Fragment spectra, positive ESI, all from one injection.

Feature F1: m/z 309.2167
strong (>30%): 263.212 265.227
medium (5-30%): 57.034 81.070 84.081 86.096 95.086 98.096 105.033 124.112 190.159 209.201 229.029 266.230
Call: Tentative composition C17H29N2O3+. Elutes at 4.3 min.
Peaks:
265.227 C16H29N2O+ loss of CO2
263.212 C16H27N2O+ loss of CH2O2
209.201 C13H25N2+
190.159 C13H20N+
124.112 C8H14N+
105.033 C7H5O+
98.096 C6H12N+
95.086 C7H11+
86.096 C5H12N+
84.081 C5H10N+
81.070 C6H9+
57.034 C3H5O+

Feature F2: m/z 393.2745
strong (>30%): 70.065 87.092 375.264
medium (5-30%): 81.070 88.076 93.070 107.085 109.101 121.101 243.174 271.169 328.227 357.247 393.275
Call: C22H37N2O4+; most likely C22H36N2O4 as [M+H]+. No structure assigned. Elutes at 4.4 min.
Peaks:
393.275 C22H37N2O4+ (precursor)
375.264 C22H35N2O3+ loss of H2O
328.227 C21H30NO2+ loss of CH7NO2
243.174 C17H23O+
121.101 C9H13+
109.101 C8H13+
107.085 C8H11+
93.070 C7H9+
88.076 C4H10NO+
87.092 C4H11N2+
81.070 C6H9+
70.065 C4H8N+

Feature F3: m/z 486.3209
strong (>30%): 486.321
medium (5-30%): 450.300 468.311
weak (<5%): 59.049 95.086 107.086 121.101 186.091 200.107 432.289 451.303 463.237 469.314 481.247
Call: Ion formula C29H44NO5+; adduct and structure open. Elutes at 4.6 min.
Peaks:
486.321 C29H44NO5+ (precursor)
468.311 C29H42NO4+ loss of H2O
450.300 C29H40NO3+ loss of 2 H2O
432.289 C29H38NO2+ loss of 3 H2O
200.107 C13H14NO+
186.091 C12H12NO+
121.101 C9H13+
107.086 C8H11+
95.086 C7H11+
59.049 C3H7O+

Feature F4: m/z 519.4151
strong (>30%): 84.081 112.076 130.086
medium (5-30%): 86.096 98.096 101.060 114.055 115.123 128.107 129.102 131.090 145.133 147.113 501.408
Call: C31H55N2O4+; most likely C31H54N2O4 as [M+H]+. No structure assigned. Elutes at 4.3 min.
Chance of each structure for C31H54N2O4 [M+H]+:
CC(=O)NCCCCCNC1CCC2(C)C(C1)CC(O)C1C2CCC2(C)C(C(C)CCC(=O)O)CCC12 16%
COC1CCC2(C)C(CCC3C2CCC2(C)C(C(C)CCC(=O)NC(CCCCN)C(=O)O)CCC32)C1 (in silico) 6%
something else 78%
Peaks:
147.113 C6H15N2O2+
145.133 C7H17N2O+
130.086 C6H12NO2+
129.102 C6H13N2O+
128.107 C7H14NO+
115.123 C6H15N2+
114.055 C5H8NO2+
112.076 C6H10NO+
101.060 C5H9O2+
98.096 C6H12N+
86.096 C5H12N+
84.081 C5H10N+

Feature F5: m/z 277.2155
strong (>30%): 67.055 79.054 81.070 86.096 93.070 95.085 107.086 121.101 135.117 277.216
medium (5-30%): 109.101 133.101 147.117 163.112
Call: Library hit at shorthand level: FA 18:4 | C18H28O2 | [M+H]+. Class: fatty acid. Elutes at 4.4 min.
Peaks:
277.216 C18H29O2+ (precursor)
163.112 C11H15O+
147.117 C11H15+
135.117 C10H15+
133.101 C10H13+
121.101 C9H13+
109.101 C8H13+
107.086 C8H11+
95.085 C7H11+
93.070 C7H9+
81.070 C6H9+
79.054 C6H7+
67.055 C5H7+

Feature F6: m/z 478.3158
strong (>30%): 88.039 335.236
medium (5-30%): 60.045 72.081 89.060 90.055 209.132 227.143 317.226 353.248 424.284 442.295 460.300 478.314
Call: C27H44NO6+; most likely C27H43NO6 as [M+H]+. No structure assigned. Elutes at 4.3 min.
Peaks:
478.314 C27H44NO6+ (precursor)
442.295 C27H40NO4+ loss of 2 H2O
424.284 C27H38NO3+ loss of 3 H2O
353.248 C24H33O2+
335.236 C24H31O+
317.226 C24H29+
227.143 C16H19O+
209.132 C16H17+
90.055 C3H8NO2+
88.039 C3H6NO2+
72.081 C4H10N+
60.045 C2H6NO+

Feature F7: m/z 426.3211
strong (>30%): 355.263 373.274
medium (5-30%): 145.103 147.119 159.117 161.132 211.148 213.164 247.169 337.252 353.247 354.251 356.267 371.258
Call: Ion formula C24H44NO5+; adduct and structure open. Another ion of the same compound would help confirm this. Elutes at 4.6 min.
Peaks:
373.274 C24H37O3+ loss of 2 H2O + NH3
355.263 C24H35O2+ loss of H9NO3
337.252 C24H33O+ loss of H11NO4
213.164 C16H21+
211.148 C16H19+
161.132 C12H17+
159.117 C12H15+

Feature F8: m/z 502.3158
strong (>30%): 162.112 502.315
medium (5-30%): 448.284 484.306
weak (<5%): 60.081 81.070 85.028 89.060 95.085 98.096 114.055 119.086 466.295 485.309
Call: Ion formula C29H44NO6+; adduct and structure open. Elutes at 4.1 min.
Peaks:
502.315 C29H44NO6+ (precursor)
484.306 C29H42NO5+ loss of H2O
466.295 C29H40NO4+ loss of 2 H2O
448.284 C29H38NO3+ loss of 3 H2O
162.112 C7H16NO3+
119.086 C9H11+
114.055 C5H8NO2+
98.096 C6H12N+
95.085 C7H11+
85.028 C4H5O2+
81.070 C6H9+
60.081 C3H10N+

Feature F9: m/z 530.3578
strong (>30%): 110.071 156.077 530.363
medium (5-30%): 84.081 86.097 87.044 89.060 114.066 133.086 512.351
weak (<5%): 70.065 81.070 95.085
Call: Formula C30H47N3O5, ion [M+H]+. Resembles His-DCA (CC(CCC(=O)NC(Cc1c[nH]cn1)C(=O)O)C1CCC2C3CCC4CC(O)CCC4(C)C3CC(O)C12C) but not peak for peak; possibly an isomer. The isomer CC(CCC(=O)O)C1CCC2C3C(O)CC4CC(NC(Cc5cnc[nH]5)C(=O)O)CCC4(C)C3CCC12C fits about as well. Elutes at 4.1 min.
Peaks:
530.363 C30H48N3O5+ (precursor)
156.077 C6H10N3O2+
110.071 C5H8N3+
95.085 C7H11+
81.070 C6H9+

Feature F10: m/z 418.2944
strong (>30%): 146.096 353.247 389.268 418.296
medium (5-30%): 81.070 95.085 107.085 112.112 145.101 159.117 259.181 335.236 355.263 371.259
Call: Ion formula C25H40NO4+; adduct and structure open. Elutes at 4.3 min.
Peaks:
418.296 C25H40NO4+ (precursor)
389.268 C24H37O4+ loss of CH3N
371.259 C24H35O3+ loss of CH5NO
355.263 C24H35O2+ loss of CH5NO2
353.247 C24H33O2+ loss of CH7NO2
335.236 C24H31O+ loss of CH9NO3
159.117 C12H15+
146.096 C10H12N+
145.101 C11H13+
112.112 C7H14N+
107.085 C8H11+
95.085 C7H11+
81.070 C6H9+

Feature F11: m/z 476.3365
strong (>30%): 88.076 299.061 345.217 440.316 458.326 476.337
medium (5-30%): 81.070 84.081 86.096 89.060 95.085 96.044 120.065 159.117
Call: Ion formula C28H46NO5+; adduct and structure open. Class: Steroids and steroid derivatives. Elutes at 4.4 min.
Peaks:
476.337 C28H46NO5+ (precursor)
458.326 C28H44NO4+ loss of H2O
440.316 C28H42NO3+ loss of 2 H2O
159.117 C12H15+
120.065 C4H10NO3+
96.044 C5H6NO+
95.085 C7H11+
88.076 C4H10NO+
86.096 C5H12N+
84.081 C5H10N+
81.070 C6H9+

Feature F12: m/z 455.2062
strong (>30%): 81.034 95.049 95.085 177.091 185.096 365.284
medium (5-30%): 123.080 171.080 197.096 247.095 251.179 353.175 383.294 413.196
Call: Ion formula C26H31O7+; adduct and structure open. Elutes at 4.5 min.
Chance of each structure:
C=C1C(C2C=CC(=O)OC(C)(C)C2CC(=O)OC)CCC2(C)C(c3ccoc3)OC(=O)CC12O as [M+H-H2O]+ 5%
CC1(C)C(=O)C=C2OC3(C)C45CC(=O)OC(c6ccoc6)C4(C)CCC35C2(C)C1CC(=O)O as [M+H]+ (in silico) 5%
COC(=O)C(O)C1C(C)(C)OC(=O)CC2OC34CC(=O)OC(c5ccoc5)C3(C)CCC(C4)C21C as [M+H-2H2O]+ 3%
something else 87%
Peaks:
413.196 C24H29O6+ loss of C2H2O
353.175 C22H25O4+
251.179 C19H23+
197.096 C14H13O+
185.096 C13H13O+
177.091 C11H13O2+
171.080 C12H11O+
123.080 C8H11O+
95.085 C7H11+
95.049 C6H7O+
81.034 C5H5O+

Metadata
Organism: Homo sapiens
Acquired on: Q Exactive
Study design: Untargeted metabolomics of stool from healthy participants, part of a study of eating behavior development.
Material: stool
Clinical group: healthy
Method: C18 RP-UHPLC, Q Exactive, positive mode
Extract: ethanol-water (9:1)
Study: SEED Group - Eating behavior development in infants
